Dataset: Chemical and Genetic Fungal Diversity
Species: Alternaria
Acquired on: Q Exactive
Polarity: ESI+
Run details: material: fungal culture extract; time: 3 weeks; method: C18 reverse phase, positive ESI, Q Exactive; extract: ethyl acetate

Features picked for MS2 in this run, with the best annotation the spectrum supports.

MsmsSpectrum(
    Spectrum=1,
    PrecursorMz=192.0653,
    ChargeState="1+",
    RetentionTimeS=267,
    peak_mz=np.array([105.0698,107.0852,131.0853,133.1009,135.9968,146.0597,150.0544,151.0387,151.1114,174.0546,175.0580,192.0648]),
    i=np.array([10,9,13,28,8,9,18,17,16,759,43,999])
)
Ion formula C10H10NO3+; adduct and structure open.
Peak formulas, by exact mass: 174.0546 = C10H8NO2+; 192.0648 = precursor

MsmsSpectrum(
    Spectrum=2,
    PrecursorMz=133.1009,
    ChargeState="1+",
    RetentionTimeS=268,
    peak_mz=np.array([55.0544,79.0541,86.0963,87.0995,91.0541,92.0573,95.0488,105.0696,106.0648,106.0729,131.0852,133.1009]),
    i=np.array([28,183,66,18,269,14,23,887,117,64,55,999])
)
Ion formula C10H13+; adduct and structure open.
Peak formulas, by exact mass: 79.0541 = C6H7+; 91.0541 = C7H7+; 105.0696 = C8H9+; 133.1009 = precursor

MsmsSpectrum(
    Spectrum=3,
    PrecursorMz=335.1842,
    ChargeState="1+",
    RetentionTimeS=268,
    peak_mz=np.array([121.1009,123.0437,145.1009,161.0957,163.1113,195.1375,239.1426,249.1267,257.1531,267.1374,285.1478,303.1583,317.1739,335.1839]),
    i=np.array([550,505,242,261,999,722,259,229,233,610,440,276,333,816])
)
Ion formula C19H27O5+; adduct and structure open.
Peak formulas, by exact mass: 123.0437 = C7H7O2+; 145.1009 = C11H13+; 161.0957 = C11H13O+; 163.1113 = C11H15O+; 195.1375 = C12H19O2+; 239.1426 = C17H19O+; 249.1267 = C18H17O+; 257.1531 = C17H21O2+; 267.1374 = C18H19O2+; 285.1478 = C18H21O3+; 303.1583 = C18H23O4+; 317.1739 = C19H25O4+; 335.1839 = precursor

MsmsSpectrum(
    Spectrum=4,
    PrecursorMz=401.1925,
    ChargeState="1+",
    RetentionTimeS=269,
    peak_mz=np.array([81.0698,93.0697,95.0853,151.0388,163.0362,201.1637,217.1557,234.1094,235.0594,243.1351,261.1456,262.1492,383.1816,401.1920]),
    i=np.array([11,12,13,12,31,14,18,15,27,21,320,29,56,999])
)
Ion C21H30NaO6+, likely [M+Na]+ of C21H30O6; structure open.
Peak formulas, by exact mass: 95.0853 = C7H11+; 163.0362 = C7H8NaO3+; 201.1637 = C15H21+; 217.1557 = C13H22NaO+; 235.0594 = C12H11O5+; 243.1351 = C14H20NaO2+; 261.1456 = C14H22NaO3+; 383.1816 = C21H28NaO5+; 401.1920 = precursor

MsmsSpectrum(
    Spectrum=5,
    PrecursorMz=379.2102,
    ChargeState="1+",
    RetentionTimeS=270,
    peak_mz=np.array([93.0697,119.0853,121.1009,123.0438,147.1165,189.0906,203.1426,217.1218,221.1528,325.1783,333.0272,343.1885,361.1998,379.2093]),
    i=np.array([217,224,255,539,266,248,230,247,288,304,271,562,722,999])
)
Ion formula C21H31O6+; adduct and structure open.
Peak formulas, by exact mass: 93.0697 = C7H9+; 119.0853 = C9H11+; 123.0438 = C7H7O2+; 147.1165 = C11H15+; 189.0906 = C12H13O2+; 203.1426 = C14H19O+; 217.1218 = C14H17O2+; 221.1528 = C14H21O2+; 325.1783 = C21H25O3+; 343.1885 = C21H27O4+; 361.1998 = C21H29O5+; 379.2093 = precursor

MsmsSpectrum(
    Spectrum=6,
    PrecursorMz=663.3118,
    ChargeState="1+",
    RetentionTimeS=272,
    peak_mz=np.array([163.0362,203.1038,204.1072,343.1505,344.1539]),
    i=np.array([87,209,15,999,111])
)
Ion formula C36H48NaO10+; adduct and structure open.
Peak formulas, by exact mass: 163.0362 = C7H8NaO3+; 203.1038 = C11H16NaO2+; 343.1505 = C18H24NaO5+

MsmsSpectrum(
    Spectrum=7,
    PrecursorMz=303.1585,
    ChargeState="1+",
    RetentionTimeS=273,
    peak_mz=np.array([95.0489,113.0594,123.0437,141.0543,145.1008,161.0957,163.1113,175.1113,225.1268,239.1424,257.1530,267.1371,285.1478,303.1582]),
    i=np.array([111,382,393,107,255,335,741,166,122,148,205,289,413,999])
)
Ion formula C18H23O4+; adduct and structure open.
Peak formulas, by exact mass: 95.0489 = C6H7O+; 113.0594 = C6H9O2+; 123.0437 = C7H7O2+; 141.0543 = C7H9O3+; 145.1008 = C11H13+; 161.0957 = C11H13O+; 163.1113 = C11H15O+; 175.1113 = C12H15O+; 225.1268 = C16H17O+; 239.1424 = C17H19O+; 257.1530 = C17H21O2+; 267.1371 = C18H19O2+; 285.1478 = C18H21O3+; 303.1582 = precursor

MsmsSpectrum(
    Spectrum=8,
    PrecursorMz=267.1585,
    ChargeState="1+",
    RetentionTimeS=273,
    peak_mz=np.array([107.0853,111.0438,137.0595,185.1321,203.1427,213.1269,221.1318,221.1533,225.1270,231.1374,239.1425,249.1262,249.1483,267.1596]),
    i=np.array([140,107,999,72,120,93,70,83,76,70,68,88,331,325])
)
Ion formula C15H23O4+; adduct and structure open.
Peak formulas, by exact mass: 107.0853 = C8H11+; 111.0438 = C6H7O2+; 137.0595 = C8H9O2+; 185.1321 = C14H17+; 203.1427 = C14H19O+; 213.1269 = C15H17O+; 221.1533 = C14H21O2+; 231.1374 = C15H19O2+; 249.1483 = C15H21O3+; 267.1596 = precursor

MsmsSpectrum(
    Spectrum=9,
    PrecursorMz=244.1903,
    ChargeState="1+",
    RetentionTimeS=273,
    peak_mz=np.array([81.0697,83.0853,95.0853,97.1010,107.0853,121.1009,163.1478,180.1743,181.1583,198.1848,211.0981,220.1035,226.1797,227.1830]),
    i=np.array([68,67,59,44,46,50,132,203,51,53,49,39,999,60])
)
Ion C13H26NO3+, likely [M+H]+ of C13H25NO3; structure open. Class: Fatty Acyls.
Peak formulas, by exact mass: 81.0697 = C6H9+; 83.0853 = C6H11+; 95.0853 = C7H11+; 97.1010 = C7H13+; 107.0853 = C8H11+; 163.1478 = C12H19+; 180.1743 = C12H22N+; 181.1583 = C12H21O+; 198.1848 = C12H24NO+; 226.1797 = C13H24NO2+
Ranked candidates for C13H25NO3 [M+H]+: 13-amino-13-oxotridecanoic acid, NC(=O)CCCCCCCCCCCC(=O)O (in silico) (0.21); none of these (0.79)

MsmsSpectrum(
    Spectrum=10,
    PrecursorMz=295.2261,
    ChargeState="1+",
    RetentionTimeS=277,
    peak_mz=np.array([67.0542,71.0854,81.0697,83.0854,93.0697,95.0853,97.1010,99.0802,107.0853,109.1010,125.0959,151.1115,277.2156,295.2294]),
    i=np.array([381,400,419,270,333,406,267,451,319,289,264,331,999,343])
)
Ion formula C18H31O3+; adduct and structure open.
Peak formulas, by exact mass: 67.0542 = C5H7+; 71.0854 = C5H11+; 81.0697 = C6H9+; 83.0854 = C6H11+; 93.0697 = C7H9+; 95.0853 = C7H11+; 97.1010 = C7H13+; 99.0802 = C6H11O+; 107.0853 = C8H11+; 109.1010 = C8H13+; 125.0959 = C8H13O+; 151.1115 = C10H15O+; 277.2156 = C18H29O2+; 295.2294 = precursor

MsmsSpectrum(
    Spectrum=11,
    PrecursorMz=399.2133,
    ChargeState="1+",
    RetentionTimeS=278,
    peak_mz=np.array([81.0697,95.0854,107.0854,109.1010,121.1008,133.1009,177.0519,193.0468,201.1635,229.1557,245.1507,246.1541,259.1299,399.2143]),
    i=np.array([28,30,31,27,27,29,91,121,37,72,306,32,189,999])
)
Ion C22H32NaO5+, likely [M+Na]+ of C22H32O5; structure open.
Peak formulas, by exact mass: 81.0697 = C6H9+; 95.0854 = C7H11+; 107.0854 = C8H11+; 109.1010 = C8H13+; 133.1009 = C10H13+; 177.0519 = C8H10NaO3+; 193.0468 = C8H10NaO4+; 201.1635 = C15H21+; 229.1557 = C14H22NaO+; 245.1507 = C14H22NaO2+; 259.1299 = C14H20NaO3+; 399.2143 = precursor

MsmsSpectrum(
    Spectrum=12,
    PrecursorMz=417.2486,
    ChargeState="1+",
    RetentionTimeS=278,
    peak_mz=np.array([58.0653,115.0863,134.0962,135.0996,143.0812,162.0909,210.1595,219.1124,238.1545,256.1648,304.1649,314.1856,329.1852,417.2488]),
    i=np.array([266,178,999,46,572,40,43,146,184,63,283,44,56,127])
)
Ion C22H33N4O4+, likely [M+H]+ of C22H32N4O4; structure open.
Peak formulas, by exact mass: 58.0653 = C3H8N+; 115.0863 = C5H11N2O+; 134.0962 = C9H12N+; 143.0812 = C6H11N2O2+; 162.0909 = C10H12NO+; 210.1595 = C11H20N3O+; 219.1124 = C12H15N2O2+; 238.1545 = C12H20N3O2+; 256.1648 = C12H22N3O3+; 304.1649 = C16H22N3O3+; 314.1856 = C18H24N3O2+; 329.1852 = C19H25N2O3+; 417.2488 = precursor
Ranked candidates for C22H32N4O4 [M+H]+: CC(C)CC1N=C(O)C(C)N(C)C(=O)CN=C(O)C(Cc2ccccc2)N(C)C1=O (0.14); CC(C)CC1NC(=O)C(Cc2ccccc2)N(C)C(=O)CNC(=O)C(C)N(C)C1=O (in silico) (0.03); none of these (0.83)

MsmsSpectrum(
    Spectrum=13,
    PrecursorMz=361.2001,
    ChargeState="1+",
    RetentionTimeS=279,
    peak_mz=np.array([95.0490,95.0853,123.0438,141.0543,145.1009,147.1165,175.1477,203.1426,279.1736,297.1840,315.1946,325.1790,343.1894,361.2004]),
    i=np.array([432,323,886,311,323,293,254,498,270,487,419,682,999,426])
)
Ion formula C21H29O5+; adduct and structure open.
Peak formulas, by exact mass: 95.0490 = C6H7O+; 95.0853 = C7H11+; 123.0438 = C7H7O2+; 141.0543 = C7H9O3+; 145.1009 = C11H13+; 147.1165 = C11H15+; 175.1477 = C13H19+; 203.1426 = C14H19O+; 279.1736 = C20H23O+; 297.1840 = C20H25O2+; 315.1946 = C20H27O3+; 325.1790 = C21H25O3+; 343.1894 = C21H27O4+; 361.2004 = precursor

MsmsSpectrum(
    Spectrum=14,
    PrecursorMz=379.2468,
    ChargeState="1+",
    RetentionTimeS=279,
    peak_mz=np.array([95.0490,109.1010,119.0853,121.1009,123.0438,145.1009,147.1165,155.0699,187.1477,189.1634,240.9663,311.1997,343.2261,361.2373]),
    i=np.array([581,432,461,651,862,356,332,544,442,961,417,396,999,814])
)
Ion formula C22H35O5+; adduct and structure open. Class: Prenol lipids.
Peak formulas, by exact mass: 95.0490 = C6H7O+; 109.1010 = C8H13+; 119.0853 = C9H11+; 123.0438 = C7H7O2+; 145.1009 = C11H13+; 147.1165 = C11H15+; 155.0699 = C8H11O3+; 187.1477 = C14H19+; 189.1634 = C14H21+; 311.1997 = C21H27O2+; 343.2261 = C22H31O3+; 361.2373 = C22H33O4+

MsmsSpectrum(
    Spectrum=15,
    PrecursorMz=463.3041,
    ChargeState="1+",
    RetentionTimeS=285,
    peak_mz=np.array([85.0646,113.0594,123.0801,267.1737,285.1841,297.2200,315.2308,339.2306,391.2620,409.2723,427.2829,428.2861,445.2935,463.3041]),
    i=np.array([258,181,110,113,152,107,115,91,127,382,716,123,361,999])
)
Ion C27H43O6+, likely [M+H]+ of C27H42O6; structure open.
Peak formulas, by exact mass: 85.0646 = C5H9O+; 113.0594 = C6H9O2+; 123.0801 = C8H11O+; 285.1841 = C19H25O2+; 297.2200 = C21H29O+; 315.2308 = C21H31O2+; 391.2620 = C27H35O2+; 409.2723 = C27H37O3+; 427.2829 = C27H39O4+; 445.2935 = C27H41O5+; 463.3041 = precursor

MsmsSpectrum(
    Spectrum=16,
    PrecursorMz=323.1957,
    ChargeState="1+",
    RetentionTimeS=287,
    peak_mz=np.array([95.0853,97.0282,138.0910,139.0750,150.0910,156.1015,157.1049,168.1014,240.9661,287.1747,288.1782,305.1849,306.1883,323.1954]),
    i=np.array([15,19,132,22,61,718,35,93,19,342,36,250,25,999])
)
Best ion formula, uncertain: C17H27N2O4+.
Peak formulas, by exact mass: 138.0910 = C8H12NO+; 150.0910 = C9H12NO+; 156.1015 = C8H14NO2+; 168.1014 = C9H14NO2+; 287.1747 = C17H23N2O2+; 305.1849 = C17H25N2O3+; 323.1954 = precursor

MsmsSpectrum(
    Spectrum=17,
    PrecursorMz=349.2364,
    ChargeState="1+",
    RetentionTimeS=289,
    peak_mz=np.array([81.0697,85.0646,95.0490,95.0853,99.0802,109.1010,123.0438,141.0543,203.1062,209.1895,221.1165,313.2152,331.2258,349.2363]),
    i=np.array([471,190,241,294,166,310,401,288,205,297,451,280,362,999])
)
Ion formula C21H33O4+; adduct and structure open.
Peak formulas, by exact mass: 81.0697 = C6H9+; 85.0646 = C5H9O+; 95.0490 = C6H7O+; 95.0853 = C7H11+; 99.0802 = C6H11O+; 109.1010 = C8H13+; 123.0438 = C7H7O2+; 141.0543 = C7H9O3+; 203.1062 = C13H15O2+; 209.1895 = C14H25O+; 221.1165 = C13H17O3+; 313.2152 = C21H29O2+; 331.2258 = C21H31O3+; 349.2363 = precursor

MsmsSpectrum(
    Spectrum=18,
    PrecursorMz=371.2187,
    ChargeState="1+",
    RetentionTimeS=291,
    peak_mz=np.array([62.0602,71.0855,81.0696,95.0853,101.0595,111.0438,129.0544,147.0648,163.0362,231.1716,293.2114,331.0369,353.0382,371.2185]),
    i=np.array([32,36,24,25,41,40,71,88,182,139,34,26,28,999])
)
Ion C21H32NaO4+, likely [M+Na]+ of C21H32O4; structure open.
Peak formulas, by exact mass: 71.0855 = C5H11+; 81.0696 = C6H9+; 95.0853 = C7H11+; 101.0595 = C5H9O2+; 111.0438 = C6H7O2+; 129.0544 = C6H9O3+; 147.0648 = C6H11O4+; 163.0362 = C7H8NaO3+; 231.1716 = C14H24NaO+; 293.2114 = C18H29O3+; 371.2185 = precursor

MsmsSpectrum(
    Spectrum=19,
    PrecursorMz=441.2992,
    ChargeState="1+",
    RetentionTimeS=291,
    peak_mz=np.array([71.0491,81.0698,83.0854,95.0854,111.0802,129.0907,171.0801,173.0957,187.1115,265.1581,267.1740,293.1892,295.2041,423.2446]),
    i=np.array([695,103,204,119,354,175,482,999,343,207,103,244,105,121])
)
Ion formula C28H41O4+; adduct and structure open.
Peak formulas, by exact mass: 71.0491 = C4H7O+; 81.0698 = C6H9+; 83.0854 = C6H11+; 95.0854 = C7H11+; 111.0802 = C7H11O+; 129.0907 = C7H13O2+; 171.0801 = C12H11O+; 173.0957 = C12H13O+; 187.1115 = C13H15O+; 265.1581 = C19H21O+; 267.1740 = C19H23O+; 293.1892 = C21H25O+; 295.2041 = C21H27O+

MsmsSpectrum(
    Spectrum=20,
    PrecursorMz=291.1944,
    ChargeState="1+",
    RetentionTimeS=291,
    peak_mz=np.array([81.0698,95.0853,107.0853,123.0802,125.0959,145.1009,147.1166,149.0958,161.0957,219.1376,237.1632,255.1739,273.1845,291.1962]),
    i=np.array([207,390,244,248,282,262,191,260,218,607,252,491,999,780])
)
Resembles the [M+H-2H2O]+ spectrum of FA 18:2;O3 (m/z 293.2111); the precursor differs by -H2. Ion formula C18H27O3+. The link is tentative.
Peak formulas, by exact mass: 81.0698 = C6H9+; 95.0853 = C7H11+; 107.0853 = C8H11+; 123.0802 = C8H11O+; 125.0959 = C8H13O+; 145.1009 = C11H13+; 147.1166 = C11H15+; 149.0958 = C10H13O+; 161.0957 = C11H13O+; 237.1632 = C18H21+; 255.1739 = C18H23O+; 273.1845 = C18H25O2+; 291.1962 = precursor

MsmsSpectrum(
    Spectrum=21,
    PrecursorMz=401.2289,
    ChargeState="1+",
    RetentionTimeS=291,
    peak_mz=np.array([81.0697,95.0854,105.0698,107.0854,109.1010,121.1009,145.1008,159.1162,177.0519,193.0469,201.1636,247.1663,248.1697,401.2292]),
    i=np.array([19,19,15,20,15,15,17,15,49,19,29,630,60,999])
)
Ion C22H34NaO5+, likely [M+Na]+ of C22H34O5; structure open.
Peak formulas, by exact mass: 177.0519 = C8H10NaO3+; 201.1636 = C15H21+; 247.1663 = C14H24NaO2+; 401.2292 = precursor

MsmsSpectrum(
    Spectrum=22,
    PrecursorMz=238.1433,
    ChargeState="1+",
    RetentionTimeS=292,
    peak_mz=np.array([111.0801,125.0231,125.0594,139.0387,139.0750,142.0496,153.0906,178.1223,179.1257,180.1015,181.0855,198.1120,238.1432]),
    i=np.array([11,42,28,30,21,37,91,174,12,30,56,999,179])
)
Ion formula C13H20NO3+; adduct and structure open.
Peak formulas, by exact mass: 125.0231 = C6H5O3+; 153.0906 = C9H13O2+; 178.1223 = C11H16NO+; 181.0855 = C10H13O3+; 198.1120 = C10H16NO3+; 238.1432 = precursor

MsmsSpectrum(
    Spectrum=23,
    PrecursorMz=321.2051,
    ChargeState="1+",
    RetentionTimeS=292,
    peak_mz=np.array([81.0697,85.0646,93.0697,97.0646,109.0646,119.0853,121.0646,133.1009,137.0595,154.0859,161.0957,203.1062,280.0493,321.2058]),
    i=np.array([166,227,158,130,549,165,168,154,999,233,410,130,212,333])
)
Ion formula C19H29O4+; adduct and structure open.
Peak formulas, by exact mass: 81.0697 = C6H9+; 85.0646 = C5H9O+; 93.0697 = C7H9+; 97.0646 = C6H9O+; 109.0646 = C7H9O+; 119.0853 = C9H11+; 121.0646 = C8H9O+; 133.1009 = C10H13+; 137.0595 = C8H9O2+; 161.0957 = C11H13O+; 203.1062 = C13H15O2+; 321.2058 = precursor

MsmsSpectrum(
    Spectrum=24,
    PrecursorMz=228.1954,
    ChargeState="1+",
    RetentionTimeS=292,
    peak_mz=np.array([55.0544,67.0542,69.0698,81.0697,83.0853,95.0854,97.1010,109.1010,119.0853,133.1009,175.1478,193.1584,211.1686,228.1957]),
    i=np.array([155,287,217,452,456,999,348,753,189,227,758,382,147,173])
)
Ion formula C13H26NO2+; adduct and structure open. Class: Fatty Acyls.
Peak formulas, by exact mass: 55.0544 = C4H7+; 67.0542 = C5H7+; 69.0698 = C5H9+; 81.0697 = C6H9+; 83.0853 = C6H11+; 95.0854 = C7H11+; 97.1010 = C7H13+; 109.1010 = C8H13+; 119.0853 = C9H11+; 133.1009 = C10H13+; 175.1478 = C13H19+; 193.1584 = C13H21O+; 211.1686 = C13H23O2+; 228.1957 = precursor

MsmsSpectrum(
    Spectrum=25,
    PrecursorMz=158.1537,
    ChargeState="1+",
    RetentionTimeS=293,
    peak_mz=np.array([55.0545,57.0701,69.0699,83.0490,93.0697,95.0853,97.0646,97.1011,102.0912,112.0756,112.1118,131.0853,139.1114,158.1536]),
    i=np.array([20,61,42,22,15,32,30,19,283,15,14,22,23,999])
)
Ion C9H20NO+, likely [M+H]+ of C9H19NO; structure open.
Peak formulas, by exact mass: 55.0545 = C4H7+; 57.0701 = C4H9+; 69.0699 = C5H9+; 83.0490 = C5H7O+; 95.0853 = C7H11+; 97.1011 = C7H13+; 102.0912 = C5H12NO+; 112.1118 = C7H14N+; 158.1536 = precursor

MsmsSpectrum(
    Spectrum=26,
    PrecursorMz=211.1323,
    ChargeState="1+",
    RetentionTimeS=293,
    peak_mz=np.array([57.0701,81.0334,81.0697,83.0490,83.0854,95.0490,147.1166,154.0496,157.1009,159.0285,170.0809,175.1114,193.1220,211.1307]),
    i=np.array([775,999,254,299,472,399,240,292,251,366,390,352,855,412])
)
Ion formula C12H19O3+; adduct and structure open.
Peak formulas, by exact mass: 57.0701 = C4H9+; 81.0334 = C5H5O+; 81.0697 = C6H9+; 83.0490 = C5H7O+; 83.0854 = C6H11+; 95.0490 = C6H7O+; 147.1166 = C11H15+; 157.1009 = C12H13+; 175.1114 = C12H15O+; 193.1220 = C12H17O2+; 211.1307 = precursor

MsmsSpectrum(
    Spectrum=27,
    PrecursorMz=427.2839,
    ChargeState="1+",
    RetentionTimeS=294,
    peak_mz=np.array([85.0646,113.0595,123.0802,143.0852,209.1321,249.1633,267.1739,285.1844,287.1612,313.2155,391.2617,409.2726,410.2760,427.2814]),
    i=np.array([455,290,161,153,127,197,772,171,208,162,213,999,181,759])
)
Ion formula C27H39O4+; adduct and structure open. Class: Steroids and steroid derivatives.
Peak formulas, by exact mass: 85.0646 = C5H9O+; 113.0595 = C6H9O2+; 123.0802 = C8H11O+; 143.0852 = C11H11+; 209.1321 = C16H17+; 249.1633 = C19H21+; 267.1739 = C19H23O+; 285.1844 = C19H25O2+; 313.2155 = C21H29O2+; 391.2617 = C27H35O2+; 409.2726 = C27H37O3+; 427.2814 = precursor

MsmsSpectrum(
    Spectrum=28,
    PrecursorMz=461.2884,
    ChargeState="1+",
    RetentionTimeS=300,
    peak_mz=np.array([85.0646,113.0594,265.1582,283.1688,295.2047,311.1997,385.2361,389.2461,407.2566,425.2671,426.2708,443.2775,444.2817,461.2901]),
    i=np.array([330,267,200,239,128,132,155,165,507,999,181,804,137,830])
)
Ion formula C27H41O6+; adduct and structure open.
Peak formulas, by exact mass: 85.0646 = C5H9O+; 113.0594 = C6H9O2+; 283.1688 = C19H23O2+; 295.2047 = C21H27O+; 311.1997 = C21H27O2+; 385.2361 = C24H33O4+; 389.2461 = C27H33O2+; 407.2566 = C27H35O3+; 425.2671 = C27H37O4+; 443.2775 = C27H39O5+; 461.2901 = precursor

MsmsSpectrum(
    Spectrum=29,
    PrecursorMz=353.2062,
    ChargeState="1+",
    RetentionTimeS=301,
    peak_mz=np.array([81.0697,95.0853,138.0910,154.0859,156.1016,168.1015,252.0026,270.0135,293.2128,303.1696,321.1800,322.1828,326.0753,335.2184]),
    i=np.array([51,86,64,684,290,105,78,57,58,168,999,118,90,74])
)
Best ion formula, uncertain: C18H29N2O5+.
Peak formulas, by exact mass: 81.0697 = C6H9+; 95.0853 = C7H11+; 138.0910 = C8H12NO+; 154.0859 = C8H12NO2+; 156.1016 = C8H14NO2+; 168.1015 = C9H14NO2+; 303.1696 = C17H23N2O3+; 321.1800 = C17H25N2O4+

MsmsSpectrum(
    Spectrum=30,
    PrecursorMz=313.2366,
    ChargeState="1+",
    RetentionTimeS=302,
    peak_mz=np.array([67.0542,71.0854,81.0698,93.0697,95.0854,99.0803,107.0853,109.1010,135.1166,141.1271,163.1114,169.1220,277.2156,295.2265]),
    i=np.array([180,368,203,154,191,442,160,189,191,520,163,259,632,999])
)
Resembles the [M+H]+ spectrum of FA 18:2;O (m/z 297.2424); the precursor differs by +O. That gives C18H32O4 ([M+H]+). Probably an extra oxygen (hydroxylated or oxidized form); the site is not known. Treat the relationship as a lead only.
Peak formulas, by exact mass: 67.0542 = C5H7+; 71.0854 = C5H11+; 81.0698 = C6H9+; 93.0697 = C7H9+; 95.0854 = C7H11+; 99.0803 = C6H11O+; 107.0853 = C8H11+; 109.1010 = C8H13+; 135.1166 = C10H15+; 163.1114 = C11H15O+; 169.1220 = C10H17O2+; 277.2156 = C18H29O2+; 295.2265 = C18H31O3+

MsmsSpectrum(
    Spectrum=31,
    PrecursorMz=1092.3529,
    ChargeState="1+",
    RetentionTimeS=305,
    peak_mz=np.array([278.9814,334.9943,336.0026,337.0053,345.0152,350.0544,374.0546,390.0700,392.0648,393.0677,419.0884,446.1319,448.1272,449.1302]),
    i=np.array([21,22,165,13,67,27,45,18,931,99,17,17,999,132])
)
No confident match or formula.

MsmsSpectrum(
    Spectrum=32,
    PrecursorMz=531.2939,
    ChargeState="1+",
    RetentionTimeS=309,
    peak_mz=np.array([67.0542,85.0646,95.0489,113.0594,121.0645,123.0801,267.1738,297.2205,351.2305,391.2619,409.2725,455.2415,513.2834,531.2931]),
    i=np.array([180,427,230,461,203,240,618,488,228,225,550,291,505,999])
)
Ion formula C30H43O8+; adduct and structure open.
Peak formulas, by exact mass: 67.0542 = C5H7+; 85.0646 = C5H9O+; 95.0489 = C6H7O+; 113.0594 = C6H9O2+; 121.0645 = C8H9O+; 123.0801 = C8H11O+; 267.1738 = C19H23O+; 297.2205 = C21H29O+; 351.2305 = C24H31O2+; 391.2619 = C27H35O2+; 409.2725 = C27H37O3+; 455.2415 = C27H35O6+; 513.2834 = C30H41O7+; 531.2931 = precursor

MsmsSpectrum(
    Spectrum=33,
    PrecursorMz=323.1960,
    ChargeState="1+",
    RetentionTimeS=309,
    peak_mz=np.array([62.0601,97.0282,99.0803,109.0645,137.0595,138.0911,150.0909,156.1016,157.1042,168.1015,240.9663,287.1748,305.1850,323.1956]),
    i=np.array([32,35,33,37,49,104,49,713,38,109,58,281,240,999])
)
Best ion formula, uncertain: C17H27N2O4+.
Peak formulas, by exact mass: 62.0601 = C2H8NO+; 97.0282 = C5H5O2+; 99.0803 = C6H11O+; 109.0645 = C7H9O+; 137.0595 = C8H9O2+; 138.0911 = C8H12NO+; 150.0909 = C9H12NO+; 156.1016 = C8H14NO2+; 168.1015 = C9H14NO2+; 287.1748 = C17H23N2O2+; 305.1850 = C17H25N2O3+; 323.1956 = precursor
